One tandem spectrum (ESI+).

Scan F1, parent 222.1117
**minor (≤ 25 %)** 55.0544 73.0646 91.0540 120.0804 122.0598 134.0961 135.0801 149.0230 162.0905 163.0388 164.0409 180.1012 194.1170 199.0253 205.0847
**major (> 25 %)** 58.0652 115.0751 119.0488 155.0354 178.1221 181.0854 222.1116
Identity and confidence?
Composition C12H16NO3+; not identified further. It comes off at 3.5 min.
Peaks:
- 222.1116: precursor
- 205.0847: C12H13O3+
- 194.1170: C11H16NO2+
- 181.0854: C10H13O3+
- 180.1012: C10H14NO2+
- 178.1221: C11H16NO+
- 163.0388: C9H7O3+
- 162.0905: C10H12NO+
- 149.0230: C8H5O3+
- 135.0801: C9H11O+
- 134.0961: C9H12N+
- 122.0598: C7H8NO+
- 120.0804: C8H10N+
- 119.0488: C8H7O+
- 115.0751: C6H11O2+
- 91.0540: C7H7+
- 73.0646: C4H9O+
- 58.0652: C3H8N+
- 55.0544: C4H7+

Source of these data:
Organism or sample type: Alternaria
MS platform: Q Exactive
This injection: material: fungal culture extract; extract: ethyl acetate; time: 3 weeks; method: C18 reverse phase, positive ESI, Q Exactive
Dataset: Chemical and Genetic Fungal Diversity
Accession: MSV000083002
